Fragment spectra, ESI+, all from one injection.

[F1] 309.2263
57.034; 7 C3H5O+
59.050; 100 C3H7O+
117.091; 20 C6H13O2+
175.133; 3
286.932; 13
Likely formula C15H32O6 ([M+H]+, ion C15H33O6+). Confidence 0.98. Retention time: 3.3 min.
Ranked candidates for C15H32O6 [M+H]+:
PPG (5), CC(O)COC(C)COC(C)COC(C)COC(C)CO, p=28%
CC(O)COCC(C)OC(C)COCC(C)OC(C)CO, p=8%
CC(O)COC(C)COCC(C)OCC(C)OCC(C)O, p=4%
OCCCOCCCOCCCOCCCOCCCO, p=3%
not listed, p=57%

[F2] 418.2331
72.081; 16 C4H10N+
148.075; 5 C9H10NO+
166.086; 16 C9H12NO2+
175.086; 3
180.102; 4 C10H14NO2+
193.097; 46 C10H13N2O2+
205.097; 7 C11H13N2O2+
247.144; 6 C14H19N2O2+
249.159; 32 C14H21N2O2+
250.164; 4
273.159; 4 C16H21N2O2+
275.138; 7 C15H19N2O3+
293.149; 21 C15H21N2O4+
294.157; 100 C15H22N2O4+•
295.160; 10
301.154; 8 C17H21N2O3+
319.165; 22 C17H23N2O4+ (loss of C5H9NO)
418.233; 52 C22H32N3O5+ (precursor)
Formula only (level 4): C22H31N3O5, [M+H]+. Retention time: 3.5 min.

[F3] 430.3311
81.034; 2 C5H5O+
100.076; 4 C5H10NO+
110.060; 1
128.070; 29 C6H10NO2+
140.107; 2 C8H14NO+
147.117; 1
156.102; 2 C8H14NO2+
161.132; 4 C12H17+
255.210; 3 C19H27+
273.221; 3 C19H29O+
430.331; 100 C27H44NO3+ (precursor)
Ion formula C27H44NO3+; adduct and structure open. Confidence 1.00. Retention time: 4.2 min.

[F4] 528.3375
73.029; 4 C3H5O2+
87.044; 3
89.060; 23 C4H9O2+
121.101; 4 C9H13+
133.086; 12
139.112; 4
177.112; 3
180.102; 17 C10H14NO2+
229.143; 100 C12H21O4+
230.147; 5
238.039; 4
273.169; 9 C14H25O5+
303.169; 4
317.195; 6
493.301; 3
Likely formula C24H46O11 ([M+NH4]+, ion C24H50NO11+). Confidence 0.92. Retention time: 4.2 min.

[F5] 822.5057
87.044; 8 C4H7O2+
89.060; 43 C4H9O2+
97.101; 7 C7H13+
125.096; 7 C8H13O+
133.086; 23
177.112; 5 C8H17O4+
197.117; 3
215.128; 100 C11H19O4+
216.131; 5
241.143; 3
259.154; 18 C13H23O5+
303.179; 10 C15H27O6+
347.207; 4 C17H31O7+
Likely formula C37H72O18 ([M+NH4]+, ion C37H76NO18+). Confidence 0.95. Retention time: 4.3 min.
Ranked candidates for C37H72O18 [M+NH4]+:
O=C(O)CCCCCCCC(=O)OCCOCCOCCOCCOCCOCCOCCOCCOCCOCCOCCOCCOCCOCCO (in silico), p=17%
not listed, p=83%

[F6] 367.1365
79.054; 3 C6H7+
81.070; 3 C6H9+
84.081; 3
90.976; 3
95.049; 3 C6H7O+
95.086; 5 C7H11+
105.070; 18 C8H9+
123.080; 40 C8H11O+
141.091; 5 C8H13O2+
143.107; 10 C8H15O2+
155.106; 6 C9H15O2+
183.101; 7 C10H15O3+
247.093; 6 C12H16NaO4+
307.115; 49 C14H20NaO6+ (loss of C2H4O2)
307.149; 4
308.118; 3
321.120; 3
367.136; 100 C16H24NaO8+ (precursor)
Likely formula C16H24O8 ([M+Na]+, ion C16H24NaO8+). Confidence 0.97. Retention time: 4.3 min.
Ranked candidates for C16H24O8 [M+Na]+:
CC(=O)OC1C(C)C(C)C(OC(C)=O)C(OC(C)=O)C1OC(C)=O, p=25%
[(2R,3S)-2,3,5-triacetyloxyoct-7-enyl] acetate, C=CCC(CC(OC(C)=O)C(COC(C)=O)OC(C)=O)OC(C)=O, p=6%
(2,3,4-triacetyloxy-5-methylcyclohexyl)methyl acetate, CC(=O)OCC1CC(C)C(OC(C)=O)C(OC(C)=O)C1OC(C)=O, p=5%
[(1R,2S,5R,6S)-2,5,6-triacetyloxycyclooctyl] acetate, CC(=O)OC1CCC(OC(C)=O)C(OC(C)=O)CCC1OC(C)=O, p=4%
not listed, p=60%

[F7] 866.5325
73.029; 3
81.034; 4
87.044; 8 C4H7O2+
89.060; 44 C4H9O2+
97.101; 5 C7H13+
107.086; 3
125.096; 7 C8H13O+
133.086; 22
177.112; 5 C8H17O4+
215.128; 100 C11H19O4+
216.131; 4
241.144; 4
259.154; 16 C13H23O5+
303.179; 10 C15H27O6+
347.206; 4
Likely formula C39H76O19 ([M+NH4]+, ion C39H80NO19+). Confidence 0.95. Retention time: 4.3 min.
Ranked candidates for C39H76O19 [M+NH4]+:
O=C(O)CCCCCCCC(=O)OCCOCCOCCOCCOCCOCCOCCOCCOCCOCCOCCOCCOCCOCCOCCO (in silico), p=20%
not listed, p=80%

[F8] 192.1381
72.045; 3
100.076; 6 C5H10NO+ (loss of C7H8)
119.049; 100 C8H7O+ (loss of C4H11N)
120.052; 5
128.019; 12
174.113; 4
192.138; 75 C12H18NO+ (precursor)
Ion formula C12H18NO+; adduct and structure open. Confidence 1.00. Retention time: 4.3 min.

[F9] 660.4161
87.044; 4 C4H7O2+
89.060; 32 C4H9O2+
121.101; 5 C9H13+
133.086; 16
139.112; 5 C9H15O+
177.112; 4
229.143; 100 C12H21O4+
230.147; 6
273.169; 13 C14H25O5+
317.196; 9 C16H29O6+
361.222; 3
Likely formula C30H58O14 ([M+NH4]+, ion C30H62NO14+). Confidence 0.99. Retention time: 4.4 min.
Ranked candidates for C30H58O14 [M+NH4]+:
O=C(CCCCCCCCC(=O)OCCOCCOCCOCCOCCO)OCCOCCOCCOCCOCCO (in silico), p=11%
O=C(O)CCCCCCCCC(=O)OCCOCCOCCOCCOCCOCCOCCOCCOCCOCCO (in silico), p=5%
not listed, p=84%

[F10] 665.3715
71.049; 3
73.028; 15 C3H5O2+
73.065; 4 C4H9O+
81.070; 4 C6H9+
87.044; 29 C4H7O2+
89.060; 88 C4H9O2+
102.067; 10
124.081; 4
133.086; 48
166.090; 4
177.112; 20 C8H17O4+
188.103; 4
207.113; 31
231.113; 3
249.123; 6
315.168; 4
343.164; 4
665.372; 100 C30H58NaO14+ (precursor)
Likely formula C30H58O14 ([M+Na]+, ion C30H58NaO14+). This ion alone may not settle the call. Confidence 0.92. Retention time: 4.4 min.

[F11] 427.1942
67.055; 12 C5H7+
81.070; 16 C6H9+
85.065; 7 C5H9O+
89.060; 9 C4H9O2+
91.054; 6 C7H7+
95.085; 7 C7H11+
105.070; 12 C8H9+
109.101; 14 C8H13+
119.085; 11 C9H11+
139.036; 20 C5H8NaO3+
141.091; 6 C8H13O2+
147.117; 25 C11H15+
165.127; 7 C11H17O+
232.928; 10
247.131; 6 C13H20NaO3+
307.151; 22 C15H24NaO5+
367.172; 38 C17H28NaO7+ (loss of C2H4O2)
427.192; 100 C19H32NaO9+ (precursor)
Likely formula C19H32O9 ([M+Na]+, ion C19H32NaO9+). Confidence 0.95. Retention time: 4.4 min.

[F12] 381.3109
67.055; 6 C5H7+
72.081; 100 C4H10N+
81.070; 7 C6H9+
89.107; 61 C4H13N2+
95.085; 10 C7H11+
98.060; 10 C5H8NO+
109.101; 5 C8H13+
115.087; 5 C5H11N2O+
131.086; 6 C10H11+
229.195; 10
247.206; 4 C17H27O+
257.190; 6
292.227; 7 C18H30NO2+ (loss of C4H11NO)
328.262; 6 C22H34NO+ (loss of 2 H2O + NH3)
346.274; 16 C22H36NO2+ (loss of H2O + NH3)
363.301; 42 C22H39N2O2+ (loss of H2O)
364.299; 5
381.311; 19 C22H41N2O3+ (precursor)
Likely formula C22H40N2O3 ([M+H]+, ion C22H41N2O3+). Confidence 0.82. Retention time: 4.4 min.
Ranked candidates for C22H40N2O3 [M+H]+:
CCCCCC(O)C=CC1CCC(=O)C1CCCCC(=O)NCCCCN (in silico), p=11%
not listed, p=89%

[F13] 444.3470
72.081; 35 C4H10N+
73.029; 2 C3H5O2+
81.070; 2 C6H9+
89.060; 2
95.086; 1
107.086; 2 C8H11+
109.101; 1
119.086; 2 C9H11+
133.086; 1
147.116; 1
444.347; 100 C28H46NO3+ (precursor)
Ion formula C28H46NO3+; adduct and structure open. Confidence 0.98. Retention time: 4.4 min.

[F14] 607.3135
148.076; 26 C9H10NO+
166.086; 100 C9H12NO2+
167.090; 4
180.102; 23 C10H14NO2+
273.159; 6 C16H21N2O2+
287.139; 4 C16H19N2O3+
291.170; 21 C16H23N2O3+
303.169; 8 C17H23N2O3+
305.149; 5 C16H21N2O4+
Ion formula C33H43N4O7+; adduct and structure open. Likely class: Tetrapyrroles and derivatives. Confidence 0.97. Retention time: 4.4 min.

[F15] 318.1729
74.006; 3
95.086; 4
186.131; 3
212.147; 41 C12H22NS+
258.152; 100 C13H24NO2S+ (loss of C2H4O2)
259.155; 5
272.168; 25 C14H26NO2S+ (loss of CH2O2)
318.173; 34 C15H28NO4S+ (precursor)
Likely formula C15H27NO4S ([M+H]+, ion C15H28NO4S+). Confidence 0.81. Retention time: 4.5 min.

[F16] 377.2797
67.054; 14 C5H7+
72.081; 75 C4H10N+
79.054; 16 C6H7+
81.070; 14 C6H9+
91.054; 14 C7H7+
93.070; 22 C7H9+
95.085; 12 C7H11+
107.085; 19 C8H11+
119.086; 15 C9H11+
121.101; 34 C9H13+
147.080; 14 C10H11O+
225.164; 12
243.174; 16 C17H23O+
253.158; 14
271.169; 19
342.243; 40 C22H32NO2+ (loss of H2O + NH3)
359.269; 100 C22H35N2O2+ (loss of H2O)
377.280; 31 C22H37N2O3+ (precursor)
Likely formula C22H36N2O3 ([M+H]+, ion C22H37N2O3+). Confidence 0.94. Retention time: 4.6 min.

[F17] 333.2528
70.065; 39 C4H8N+
72.045; 2 C3H6NO+
72.081; 3 C4H10N+
81.070; 2 C6H9+
93.070; 10 C7H9+
95.085; 2 C7H11+
109.101; 2 C8H13+
112.076; 22 C6H10NO+
114.091; 13 C6H12NO+
133.101; 1
151.112; 3 C10H15O+
218.154; 3 C14H20NO+
219.162; 1
220.170; 1
227.201; 1
274.216; 4 C18H28NO+ (loss of C2H5NO)
277.191; 1
333.253; 100 C20H33N2O2+ (precursor)
Ion formula C20H33N2O2+; adduct and structure open. Confidence 0.99. Retention time: 4.6 min.
Ranked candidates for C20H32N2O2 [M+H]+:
CC1CC2N(C)C(=O)CCC2(C)C2CCC3(C)C(=NO)CCC3C12, p=10%
CN1C(=O)CCC2(C)C3CCC4(C)C(NC=O)CCC4C3CCC12, p=5%
not listed, p=85%

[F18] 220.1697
57.070; 5 C4H9+
90.977; 14
119.085; 3 C9H11+
120.081; 3 C8H10N+
121.101; 2 C9H13+ (loss of C5H9NO)
136.112; 3 C9H14N+ (loss of C5H8O)
152.107; 10 C9H14NO+ (loss of C5H8)
162.128; 4 C11H16N+ (loss of C3H6O)
164.107; 53 C10H14NO+ (loss of C4H8)
165.111; 2
174.985; 8
175.148; 4 C13H19+ (loss of CH3NO)
190.123; 6 C12H16NO+ (loss of C2H6)
192.175; 8 C13H22N+ (loss of CO)
198.001; 3
202.159; 3 C14H20N+ (loss of H2O)
205.146; 7 C13H19NO+•
220.170; 100 C14H22NO+ (precursor)
Likely formula C14H21NO ([M+H]+, ion C14H22NO+). Confidence 0.93. Retention time: 4.6 min.

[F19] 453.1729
79.054; 9 C6H7+
89.060; 8 C4H9O2+
91.054; 17 C7H7+
93.070; 11 C7H9+
95.085; 7 C7H11+
105.070; 13 C8H9+
107.049; 9 C7H7O+
107.085; 13 C8H11+
121.101; 14 C9H13+
131.086; 38 C10H11+
149.096; 49 C10H13O+
167.107; 7 C10H15O2+
171.138; 8 C10H19O2+
209.117; 16 C12H17O3+
273.110; 9 C14H18NaO4+
333.130; 19 C16H22NaO6+
393.151; 69 C18H26NaO8+ (loss of C2H4O2)
453.173; 100 C20H30NaO10+ (precursor)
Likely formula C20H30O10 ([M+Na]+, ion C20H30NaO10+). Likely class: Carboxylic acids and derivatives. Confidence 0.94. Retention time: 4.6 min.
Ranked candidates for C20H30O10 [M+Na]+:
CC(=O)OC(C)CC(CC(CC1CC(OC(C)=O)CC(=O)O1)OC(C)=O)OC(C)=O, p=24%
CC(=O)OCC1C(COC(C)=O)C(COC(C)=O)C(COC(C)=O)C1COC(C)=O, p=8%
not listed, p=68%

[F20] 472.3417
67.055; 3
81.070; 5 C6H9+
84.081; 100 C5H10N+
85.084; 3
87.044; 5 C4H7O2+
89.060; 18
93.070; 3
102.091; 47 C5H12NO+
103.095; 4
123.116; 6 C9H15+
133.086; 9
Ion formula C29H46NO4+; adduct and structure open. Confidence 1.00. Retention time: 4.7 min.

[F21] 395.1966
70.065; 8 C4H8N+
107.049; 39 C7H7O+
109.101; 4 C8H13+
152.070; 4 C8H10NO2+
157.122; 3
227.200; 4
229.133; 27 C14H17N2O+
271.144; 5 C16H19N2O2+
275.125; 4
289.154; 100 C16H21N2O3+
290.157; 7
335.146; 10
359.271; 3
377.280; 4
Likely formula C23H26N2O4 ([M+H]+, ion C23H27N2O4+). Confidence 0.95. Retention time: 4.7 min.

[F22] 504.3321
73.029; 28 C3H5O2+
81.070; 16 C6H9+
87.044; 20 C4H7O2+
89.060; 98
93.070; 15 C7H9+
95.085; 12 C7H11+
98.060; 12 C5H8NO+
99.044; 12 C5H7O2+
114.055; 20 C5H8NO2+
116.070; 85 C5H10NO2+
121.064; 17 C8H9O+
133.086; 40
388.284; 74 C24H38NO3+
409.273; 14 C27H37O3+ (loss of C2H9NO3)
417.161; 16
444.311; 15 C27H42NO4+ (loss of C2H4O2)
486.323; 20 C29H44NO5+ (loss of H2O)
504.331; 100 C29H46NO6+ (precursor)
Ion formula C29H46NO6+; adduct and structure open. Confidence 0.96. Retention time: 4.7 min.

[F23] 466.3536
67.055; 14 C5H7+
81.070; 45 C6H9+
89.060; 48
95.085; 16 C7H11+
109.101; 100 C8H13+
133.086; 18
159.117; 17 C12H15+
171.138; 40 C10H19O2+
227.201; 17 C14H27O2+
229.159; 42 C16H21O+
269.189; 20
313.216; 21
377.284; 28 C27H37O+ (loss of H11NO4)
395.295; 93 C27H39O2+ (loss of H9NO3)
413.305; 96 C27H41O3+ (loss of 2 H2O + NH3)
430.295; 14
431.313; 38
449.324; 23
Likely formula C27H44O5 ([M+NH4]+, ion C27H48NO5+). Confidence 0.95. Retention time: 4.7 min.
Ranked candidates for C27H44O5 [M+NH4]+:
2-Deoxyecdysone, CC(C(O)CCC(C)(C)O)C1CCC2(O)C3=CC(=O)C4CC(O)CCC4(C)C3CCC12C, p=15%
CC(C)CC1(O)CC(C)C2C1C(=O)C1C3C(O)C(O)C4CC(O)CCC4(C)C3CCC12C, p=9%
22-Deoxyecdysone, CC(CCCC(C)(C)O)C1CCC2(O)C3=CC(=O)C4CC(O)C(O)CC4(C)C3CCC12C, p=5%
not listed, p=71%

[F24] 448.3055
95.085; 10 C7H11+
107.085; 10 C8H11+
133.065; 18 C9H9O+
145.101; 59 C11H13+
147.117; 13 C11H15+
149.132; 22 C11H17+
199.148; 13 C15H19+
201.164; 11 C15H21+
213.164; 12 C16H21+
215.180; 12 C16H23+
309.257; 100 C23H33+
310.260; 11
319.242; 10 C24H31+
337.252; 28 C24H33O+
355.263; 51 C24H35O2+ (loss of C2H7NO3)
373.274; 12 C24H37O3+ (loss of C2H5NO2)
430.294; 19 C26H40NO4+ (loss of H2O)
448.305; 27 C26H42NO5+ (precursor)
Ion formula C26H42NO5+; adduct and structure open. Confidence 1.00. Retention time: 4.8 min.

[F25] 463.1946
76.040; 35
81.070; 23 C6H9+
89.060; 50 C4H9O2+
93.070; 21 C7H9+
95.049; 24 C6H7O+
107.086; 17 C8H11+
117.070; 21 C9H9+
121.101; 16 C9H13+
133.085; 29
143.085; 16 C11H11+
145.101; 35 C11H13+
147.117; 38 C11H15+
159.117; 16 C12H15+
343.152; 17 C18H24NaO5+
399.148; 17
403.172; 61 C20H28NaO7+ (loss of C2H4O2)
446.291; 30
463.193; 100 C22H32NaO9+ (precursor)
Likely formula C22H32O9 ([M+Na]+, ion C22H32NaO9+). Confidence 0.93. Retention time: 4.8 min.

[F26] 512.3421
81.070; 4 C6H9+
89.060; 20 C4H9O2+
99.044; 5 C5H7O2+
107.086; 3
133.086; 11
133.101; 3
169.122; 100 C10H17O2+
170.126; 3
213.149; 12 C12H21O3+
453.208; 3
Likely formula C24H46O10 ([M+NH4]+, ion C24H50NO10+). Confidence 0.92. Retention time: 4.8 min.

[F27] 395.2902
67.055; 9 C5H7+
70.065; 100 C4H8N+
81.070; 10 C6H9+
87.092; 50 C4H11N2+
88.076; 15 C4H10NO+
147.080; 8 C10H11O+
151.075; 6 C9H11O2+
163.075; 6 C10H11O2+
175.075; 7 C11H11O2+
226.217; 10 C14H28NO+
245.190; 11 C17H25O+
273.184; 6
330.242; 20 C21H32NO2+ (loss of CH7NO2)
335.146; 11
359.269; 37 C22H35N2O2+ (loss of 2 H2O)
377.280; 49 C22H37N2O3+ (loss of H2O)
378.284; 6
395.290; 17 C22H39N2O4+ (precursor)
Likely formula C22H38N2O4 ([M+H]+, ion C22H39N2O4+). Confidence 0.84. Retention time: 4.9 min.

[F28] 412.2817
79.055; 1 C6H7+
81.070; 2 C6H9+
87.044; 1 C4H7O2+
89.060; 4
93.070; 3 C7H9+
95.085; 1 C7H11+
107.085; 1 C8H11+
109.101; 1 C8H13+
119.086; 1 C9H11+
121.101; 1 C9H13+
124.076; 1 C7H10NO+
133.086; 3
145.102; 1 C11H13+
149.133; 1 C11H17+
159.116; 1 C12H15+
232.929; 1
370.881; 3
412.281; 100 C24H39NNaO3+ (precursor)
Ion formula C24H39NNaO3+; adduct and structure open. This ion alone may not settle the call. Confidence 0.95. Retention time: 4.9 min.

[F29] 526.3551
81.070; 67 C6H9+
89.060; 45
95.085; 97 C7H11+
107.085; 55 C8H11+
119.086; 43 C9H11+
121.101; 53 C9H13+
122.027; 75 C3H8NO2S+
145.101; 59 C11H13+
147.117; 49 C11H15+
161.132; 54 C12H17+
187.148; 48 C14H19+
201.164; 58 C15H21+
215.179; 54 C16H23+
255.210; 70 C19H27+
351.304; 79 C26H39+
472.324; 58 C29H46NO2S+ (loss of 3 H2O)
490.335; 96 C29H48NO3S+ (loss of 2 H2O)
508.346; 100 C29H50NO4S+ (loss of H2O)
Ion formula C29H52NO5S+; adduct and structure open. Likely class: Steroids and steroid derivatives. Confidence 1.00. Retention time: 4.9 min.

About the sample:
Species: Homo sapiens
Acquired on: Q Exactive
Study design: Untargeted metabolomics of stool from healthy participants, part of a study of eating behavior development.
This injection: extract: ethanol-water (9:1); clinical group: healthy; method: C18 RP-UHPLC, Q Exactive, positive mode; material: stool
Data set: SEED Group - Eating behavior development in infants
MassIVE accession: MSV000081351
